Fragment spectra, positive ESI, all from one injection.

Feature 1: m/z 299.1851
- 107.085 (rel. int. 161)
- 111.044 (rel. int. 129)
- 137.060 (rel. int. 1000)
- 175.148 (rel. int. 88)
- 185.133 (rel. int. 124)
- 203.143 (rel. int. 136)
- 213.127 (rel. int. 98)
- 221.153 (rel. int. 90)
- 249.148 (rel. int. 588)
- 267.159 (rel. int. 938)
Fragments: 267.159 C15H23O4+, 249.148 C15H21O3+, 137.060 C8H9O2+. Ion formula C16H27O5+; adduct and structure open. Confidence 1.00. Observed at 251 s.

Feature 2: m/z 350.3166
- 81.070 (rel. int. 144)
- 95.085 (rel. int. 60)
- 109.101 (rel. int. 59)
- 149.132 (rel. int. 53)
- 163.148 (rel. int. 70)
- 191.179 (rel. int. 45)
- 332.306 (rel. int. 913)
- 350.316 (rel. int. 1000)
Main product ions: 332.306 C21H38N3+, 163.148 C12H19+, 81.070 C6H9+. Likely formula C21H39N3O ([M+H]+, ion C21H40N3O+). Confidence 0.89. Observed at 252 s.

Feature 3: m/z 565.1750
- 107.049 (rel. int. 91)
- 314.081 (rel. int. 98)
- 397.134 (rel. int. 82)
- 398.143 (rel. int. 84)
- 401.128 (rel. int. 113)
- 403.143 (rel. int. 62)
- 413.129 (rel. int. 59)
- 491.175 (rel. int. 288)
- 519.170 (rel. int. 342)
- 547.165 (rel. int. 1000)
Likely formula C36H24N2O5 ([M+H]+, ion C36H25N2O5+). Confidence 0.92. Observed at 253 s.
Chance of each structure for C36H24N2O5 [M+H]+: O=C1C(=Cc2ccc(O)cc2)c2[nH]c3ccccc3c2C1=C1C(=O)C(O)(Cc2ccc(O)cc2)c2[nH]c3ccccc3c21 (0.24) | O=C1C(=Cc2ccc(O)cc2)c2[nH]c3ccccc3c2C1=C1C(=O)C(O)(C(O)c2ccccc2)c2[nH]c3ccccc3c21 (in silico) (0.06) | other (0.70)

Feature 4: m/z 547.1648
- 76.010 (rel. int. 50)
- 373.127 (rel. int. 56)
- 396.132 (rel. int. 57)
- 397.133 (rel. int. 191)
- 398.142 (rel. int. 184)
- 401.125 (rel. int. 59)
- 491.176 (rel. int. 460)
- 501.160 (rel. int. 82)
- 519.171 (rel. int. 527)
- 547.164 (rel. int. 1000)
Ion formula C36H23N2O4+; adduct and structure open. Another ion of the same compound would help confirm this. Confidence 0.91. Observed at 254 s.

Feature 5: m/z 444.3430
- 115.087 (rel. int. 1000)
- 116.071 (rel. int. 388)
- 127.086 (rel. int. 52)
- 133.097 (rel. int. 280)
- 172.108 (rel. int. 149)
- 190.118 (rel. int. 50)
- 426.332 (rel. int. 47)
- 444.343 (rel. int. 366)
Fragments: 133.097 C5H13N2O2+, 116.071 C5H10NO2+, 115.087 C5H11N2O+. Likely formula C23H45N3O5 ([M+H]+, ion C23H46N3O5+). Class: Carboxylic acids and derivatives. Confidence 0.95. Observed at 256 s.
Chance of each structure for C23H45N3O5 [M+H]+: CCCCCCCCCCCCCC(O)CC(=O)NCC(=O)NC(CCCN)C(=O)O (in silico) (0.21) | other (0.79)

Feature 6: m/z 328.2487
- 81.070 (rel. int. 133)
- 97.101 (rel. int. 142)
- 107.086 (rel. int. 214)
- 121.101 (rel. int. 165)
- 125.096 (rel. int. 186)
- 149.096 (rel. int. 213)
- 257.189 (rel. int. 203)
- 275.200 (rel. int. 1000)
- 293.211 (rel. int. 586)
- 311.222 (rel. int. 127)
Assigned ions: 293.211 C18H29O3+, 275.200 C18H27O2+, 257.189 C18H25O+, 149.096 C10H13O+, 125.096 C8H13O+, 107.086 C8H11+. Ion formula C18H34NO4+; adduct and structure open. Confidence 1.00. Observed at 258 s.

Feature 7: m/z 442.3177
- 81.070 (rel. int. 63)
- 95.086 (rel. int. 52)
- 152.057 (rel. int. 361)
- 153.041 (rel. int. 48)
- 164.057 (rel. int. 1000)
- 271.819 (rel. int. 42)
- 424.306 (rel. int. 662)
Likely formula C25H39N5O2 ([M+H]+, ion C25H40N5O2+). Confidence 0.86. Observed at 259 s.

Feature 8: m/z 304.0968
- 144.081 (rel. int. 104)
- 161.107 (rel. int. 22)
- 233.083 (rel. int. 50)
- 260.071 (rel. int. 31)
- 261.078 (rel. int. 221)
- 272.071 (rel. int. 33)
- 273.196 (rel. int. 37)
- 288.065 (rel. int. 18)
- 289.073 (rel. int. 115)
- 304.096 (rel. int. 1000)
Main product ions: 272.071 C18H10NO2+, 260.071 C17H10NO2+. Ion formula C19H14NO3+; adduct and structure open. Confidence 1.00. Observed at 261 s.

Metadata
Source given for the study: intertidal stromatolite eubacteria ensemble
MS platform: Q Exactive
Preparation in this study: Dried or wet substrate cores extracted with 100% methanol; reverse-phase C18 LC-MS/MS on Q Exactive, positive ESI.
Run details: method: C18 reverse phase, positive ESI, Q Exactive; extract: methanol (100%); setting: Lower of pool; material: stromatolite substrate core; time: day 2; core depth: top
Data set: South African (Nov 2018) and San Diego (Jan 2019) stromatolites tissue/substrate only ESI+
